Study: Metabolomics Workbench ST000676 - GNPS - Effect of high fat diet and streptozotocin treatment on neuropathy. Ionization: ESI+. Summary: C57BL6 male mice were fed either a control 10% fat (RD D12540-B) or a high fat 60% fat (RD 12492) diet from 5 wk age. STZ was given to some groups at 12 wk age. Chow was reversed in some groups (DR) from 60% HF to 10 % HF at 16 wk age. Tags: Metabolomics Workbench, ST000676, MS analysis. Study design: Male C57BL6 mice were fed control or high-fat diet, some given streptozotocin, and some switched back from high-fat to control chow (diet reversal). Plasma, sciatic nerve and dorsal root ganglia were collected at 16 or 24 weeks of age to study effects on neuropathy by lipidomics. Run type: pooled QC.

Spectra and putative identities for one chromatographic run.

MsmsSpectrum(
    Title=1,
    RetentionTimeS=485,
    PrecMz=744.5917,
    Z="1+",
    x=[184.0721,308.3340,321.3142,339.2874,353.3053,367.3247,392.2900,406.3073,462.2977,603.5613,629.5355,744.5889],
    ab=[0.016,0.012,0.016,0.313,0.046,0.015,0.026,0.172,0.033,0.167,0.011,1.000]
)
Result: Likely formula C42H82NO7P ([M+H]+, ion C42H83NO7P+). Class: Glycerophospholipids.
Peak formulas, by exact mass: m/z 744.5889 C42H83NO7P+ (precursor) | m/z 462.2977 C23H45NO6P+ | m/z 392.2900 C20H43NO4P+ | m/z 353.3053 C22H41O3+ | m/z 339.2874 C21H39O3+ | m/z 321.3142 C22H41O+ | m/z 184.0721 C5H15NO4P+

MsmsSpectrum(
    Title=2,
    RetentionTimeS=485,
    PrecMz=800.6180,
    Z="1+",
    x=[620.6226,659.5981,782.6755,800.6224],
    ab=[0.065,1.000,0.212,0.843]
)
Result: Level 3: PE 40:2 | C45H86NO8P | [M+H]+.
Peak formulas, by exact mass: m/z 800.6224 C45H87NO8P+ (precursor) | m/z 659.5981 C43H79O4+

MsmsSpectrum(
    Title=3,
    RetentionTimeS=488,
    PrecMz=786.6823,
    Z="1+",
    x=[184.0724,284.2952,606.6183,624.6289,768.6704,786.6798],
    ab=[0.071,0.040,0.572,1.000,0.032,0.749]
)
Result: C46H91NO8, seen as [M+H]+: HexCer 40:0;O2. Sum composition; the individual chains are not resolved. Compound class: hexosylceramide.
Peak formulas, by exact mass: m/z 786.6798 C46H92NO8+ (precursor) | m/z 624.6289 C40H82NO3+ | m/z 606.6183 C40H80NO2+ | m/z 284.2952 C18H38NO+

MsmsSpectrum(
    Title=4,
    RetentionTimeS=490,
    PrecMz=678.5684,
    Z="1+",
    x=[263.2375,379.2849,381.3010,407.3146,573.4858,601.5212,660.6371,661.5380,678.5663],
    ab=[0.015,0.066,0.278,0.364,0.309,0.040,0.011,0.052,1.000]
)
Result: Likely formula C41H72O6 ([M+NH4]+, ion C41H76NO6+). Class: Glycerolipids.
Peak formulas, by exact mass: m/z 678.5663 C41H76NO6+ (precursor) | m/z 661.5380 C41H73O6+ (loss of NH3) | m/z 601.5212 C39H69O4+ (loss of C2H7NO2) | m/z 573.4858 C37H65O4+ | m/z 407.3146 C25H43O4+ | m/z 381.3010 C23H41O4+ | m/z 379.2849 C23H39O4+ | m/z 263.2375 C18H31O+

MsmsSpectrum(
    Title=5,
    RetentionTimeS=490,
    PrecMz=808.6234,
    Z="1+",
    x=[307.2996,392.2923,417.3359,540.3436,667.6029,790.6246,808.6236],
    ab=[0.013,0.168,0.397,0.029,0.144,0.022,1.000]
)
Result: Likely formula C47H86NO7P ([M+H]+, ion C47H87NO7P+). Class: Glycerophospholipids.
Peak formulas, by exact mass: m/z 808.6236 C47H87NO7P+ (precursor) | m/z 667.6029 C45H79O3+ | m/z 540.3436 C29H51NO6P+ | m/z 417.3359 C27H45O3+

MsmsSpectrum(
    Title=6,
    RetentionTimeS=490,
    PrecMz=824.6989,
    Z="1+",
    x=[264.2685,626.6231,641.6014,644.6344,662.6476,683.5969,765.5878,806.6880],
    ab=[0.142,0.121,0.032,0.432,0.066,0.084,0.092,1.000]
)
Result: [M+H]+ of HexCer 43:2;O2, C49H93NO8.
Peak formulas, by exact mass: m/z 806.6880 C49H92NO7+ (loss of H2O) | m/z 644.6344 C43H82NO2+ | m/z 626.6231 C43H80NO+ | m/z 264.2685 C18H34N+

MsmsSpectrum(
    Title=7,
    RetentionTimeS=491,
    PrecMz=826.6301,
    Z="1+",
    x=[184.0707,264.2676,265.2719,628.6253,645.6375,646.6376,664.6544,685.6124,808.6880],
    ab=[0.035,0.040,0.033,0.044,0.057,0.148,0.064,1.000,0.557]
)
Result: Fragments are those of a phosphatidylethanolamine. Mass fits PE 42:3, C47H88NO8P, as [M+H]+. Only the total of carbons and double bonds is known.
Peak formulas, by exact mass: m/z 685.6124 C45H81O4+ | m/z 628.6253 C39H82NO4+ | m/z 264.2676 C18H34N+

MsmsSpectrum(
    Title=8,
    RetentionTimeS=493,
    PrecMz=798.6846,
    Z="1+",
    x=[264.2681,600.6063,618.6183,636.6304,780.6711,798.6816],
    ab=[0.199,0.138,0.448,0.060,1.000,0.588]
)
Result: Likely formula C47H91NO8 ([M+H]+, ion C47H92NO8+). Class: Sphingolipids.
Peak formulas, by exact mass: m/z 798.6816 C47H92NO8+ (precursor) | m/z 780.6711 C47H90NO7+ (loss of H2O) | m/z 636.6304 C41H82NO3+ | m/z 618.6183 C41H80NO2+ | m/z 600.6063 C41H78NO+ | m/z 264.2681 C18H34N+

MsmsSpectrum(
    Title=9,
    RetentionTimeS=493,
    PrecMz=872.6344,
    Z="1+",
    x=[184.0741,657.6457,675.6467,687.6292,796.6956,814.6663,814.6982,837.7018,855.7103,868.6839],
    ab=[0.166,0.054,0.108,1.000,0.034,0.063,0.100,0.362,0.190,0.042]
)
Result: [M+H]+ of PS 42:2, C48H90NO10P (rule-based lipid annotation).
Peak formulas, by exact mass: m/z 687.6292 C45H83O4+

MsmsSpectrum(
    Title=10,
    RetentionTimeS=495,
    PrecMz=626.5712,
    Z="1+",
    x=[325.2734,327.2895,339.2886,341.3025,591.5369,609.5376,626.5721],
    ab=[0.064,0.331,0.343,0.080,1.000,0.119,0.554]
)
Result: [M+NH4]+ of DG 17:0_18:1, C38H72O5 (rule-based lipid annotation).
Peak formulas, by exact mass: m/z 626.5721 C38H76NO5+ (precursor) | m/z 591.5369 C38H71O4+ (loss of H2O + NH3) | m/z 341.3025 C21H41O3+ | m/z 339.2886 C21H39O3+ | m/z 327.2895 C20H39O3+ | m/z 325.2734 C20H37O3+

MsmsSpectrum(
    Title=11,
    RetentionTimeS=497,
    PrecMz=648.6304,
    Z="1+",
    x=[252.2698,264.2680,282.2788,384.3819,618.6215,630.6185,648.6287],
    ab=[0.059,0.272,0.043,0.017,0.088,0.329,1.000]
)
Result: Level 3: Cer 18:1;O2/24:1 | C42H81NO3 | [M+H]+. Double-bond positions are not determined.
Peak formulas, by exact mass: m/z 648.6287 C42H82NO3+ (precursor) | m/z 630.6185 C42H80NO2+ (loss of H2O) | m/z 384.3819 C24H50NO2+ | m/z 282.2788 C18H36NO+ | m/z 264.2680 C18H34N+

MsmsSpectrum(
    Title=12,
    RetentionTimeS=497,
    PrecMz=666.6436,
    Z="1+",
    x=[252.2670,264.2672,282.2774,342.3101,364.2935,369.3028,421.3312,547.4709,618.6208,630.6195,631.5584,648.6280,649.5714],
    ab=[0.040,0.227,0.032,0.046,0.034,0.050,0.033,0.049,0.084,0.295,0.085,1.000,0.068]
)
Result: [M+H]+ of Cer 42:1;O3, C42H83NO4.
Peak formulas, by exact mass: m/z 648.6280 C42H82NO3+ (loss of H2O) | m/z 630.6195 C42H80NO2+ (loss of 2 H2O) | m/z 618.6208 C41H80NO2+ (loss of CH4O2) | m/z 264.2672 C18H34N+

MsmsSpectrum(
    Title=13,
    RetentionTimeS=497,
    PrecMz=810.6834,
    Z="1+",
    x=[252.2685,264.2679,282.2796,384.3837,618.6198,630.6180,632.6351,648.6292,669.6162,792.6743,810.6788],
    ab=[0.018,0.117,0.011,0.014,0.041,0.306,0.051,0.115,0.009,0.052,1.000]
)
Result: Lipid: HexCer 18:1;O2/24:1 (C48H91NO8, [M+H]+). Double-bond positions are not determined.
Peak formulas, by exact mass: m/z 810.6788 C48H92NO8+ (precursor) | m/z 792.6743 C48H90NO7+ (loss of H2O) | m/z 648.6292 C42H82NO3+ | m/z 632.6351 C42H82NO2+ | m/z 630.6180 C42H80NO2+ | m/z 618.6198 C41H80NO2+ | m/z 384.3837 C24H50NO2+ | m/z 264.2679 C18H34N+ | m/z 252.2685 C17H34N+

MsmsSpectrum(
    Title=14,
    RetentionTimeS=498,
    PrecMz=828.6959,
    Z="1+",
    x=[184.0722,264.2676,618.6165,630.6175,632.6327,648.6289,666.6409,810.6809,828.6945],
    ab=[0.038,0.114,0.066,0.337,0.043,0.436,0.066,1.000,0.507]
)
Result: The ion is C48H94NO9+.
Peak formulas, by exact mass: m/z 828.6945 C48H94NO9+ (precursor) | m/z 810.6809 C48H92NO8+ (loss of H2O) | m/z 666.6409 C42H84NO4+ | m/z 648.6289 C42H82NO3+ | m/z 632.6327 C42H82NO2+ | m/z 630.6175 C42H80NO2+ | m/z 618.6165 C41H80NO2+ | m/z 264.2676 C18H34N+

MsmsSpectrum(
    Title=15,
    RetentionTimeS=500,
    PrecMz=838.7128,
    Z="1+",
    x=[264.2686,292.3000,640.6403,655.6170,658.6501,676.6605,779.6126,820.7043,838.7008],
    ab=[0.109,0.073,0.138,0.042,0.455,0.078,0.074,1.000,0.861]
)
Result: Likely formula C50H95NO8 ([M+H]+, ion C50H96NO8+). Class: Sphingolipids.
Peak formulas, by exact mass: m/z 820.7043 C50H94NO7+ (loss of H2O) | m/z 676.6605 C44H86NO3+ | m/z 658.6501 C44H84NO2+ | m/z 640.6403 C44H82NO+ | m/z 292.3000 C20H38N+ | m/z 264.2686 C18H34N+

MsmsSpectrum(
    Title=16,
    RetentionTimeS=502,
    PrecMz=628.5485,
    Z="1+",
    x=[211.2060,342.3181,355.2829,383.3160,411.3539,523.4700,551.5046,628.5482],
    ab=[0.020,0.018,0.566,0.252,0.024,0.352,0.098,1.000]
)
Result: Level 3: TG 34:0 | C37H70O6 | [M+NH4]+. Only the total of carbons and double bonds is known.
Peak formulas, by exact mass: m/z 628.5482 C37H74NO6+ (precursor) | m/z 551.5046 C35H67O4+ (loss of C2H7NO2) | m/z 523.4700 C33H63O4+ | m/z 383.3160 C23H43O4+ | m/z 355.2829 C21H39O4+

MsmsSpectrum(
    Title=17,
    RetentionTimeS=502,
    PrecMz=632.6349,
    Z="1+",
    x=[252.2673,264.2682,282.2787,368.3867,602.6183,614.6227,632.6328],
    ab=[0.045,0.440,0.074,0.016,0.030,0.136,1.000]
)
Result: The ion is C42H82NO2+. Class: Sphingolipids.
Peak formulas, by exact mass: m/z 632.6328 C42H82NO2+ (precursor) | m/z 614.6227 C42H80NO+ (loss of H2O) | m/z 282.2787 C18H36NO+ | m/z 264.2682 C18H34N+ | m/z 252.2673 C17H34N+

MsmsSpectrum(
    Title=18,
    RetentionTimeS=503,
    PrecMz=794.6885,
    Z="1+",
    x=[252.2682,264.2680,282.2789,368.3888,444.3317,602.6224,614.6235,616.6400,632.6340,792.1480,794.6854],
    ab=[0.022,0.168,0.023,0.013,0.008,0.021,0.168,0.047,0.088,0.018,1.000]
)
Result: Likely formula C48H93NO8 ([M+H-H2O]+, ion C48H92NO7+). Class: Sphingolipids.
Peak formulas, by exact mass: m/z 794.6854 C48H92NO7+ (precursor) | m/z 632.6340 C42H82NO2+ | m/z 616.6400 C42H82NO+ | m/z 614.6235 C42H80NO+ | m/z 602.6224 C41H80NO+ | m/z 444.3317 C24H46NO6+ | m/z 368.3888 C24H50NO+ | m/z 282.2789 C18H36NO+ | m/z 264.2680 C18H34N+ | m/z 252.2682 C17H34N+

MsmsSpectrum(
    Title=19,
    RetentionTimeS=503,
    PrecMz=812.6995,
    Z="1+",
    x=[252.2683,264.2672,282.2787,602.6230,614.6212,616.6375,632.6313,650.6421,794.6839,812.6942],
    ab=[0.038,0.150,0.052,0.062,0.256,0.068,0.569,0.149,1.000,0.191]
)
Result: The ion is C48H94NO8+. Class: Sphingolipids.
Peak formulas, by exact mass: m/z 812.6942 C48H94NO8+ (precursor) | m/z 794.6839 C48H92NO7+ (loss of H2O) | m/z 650.6421 C42H84NO3+ | m/z 632.6313 C42H82NO2+ | m/z 616.6375 C42H82NO+ | m/z 614.6212 C42H80NO+ | m/z 602.6230 C41H80NO+ | m/z 282.2787 C18H36NO+ | m/z 264.2672 C18H34N+

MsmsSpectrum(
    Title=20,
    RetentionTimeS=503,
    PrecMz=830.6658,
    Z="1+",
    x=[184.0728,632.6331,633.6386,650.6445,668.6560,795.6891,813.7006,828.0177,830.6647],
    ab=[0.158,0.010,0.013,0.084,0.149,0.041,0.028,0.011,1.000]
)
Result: Lipid: PC 39:1 (C47H92NO8P, [M+H]+). Only the total of carbons and double bonds is known.
Peak formulas, by exact mass: m/z 830.6647 C47H93NO8P+ (precursor) | m/z 668.6560 C42H86NO4+ | m/z 650.6445 C42H84NO3+ | m/z 632.6331 C42H82NO2+ | m/z 184.0728 C5H15NO4P+
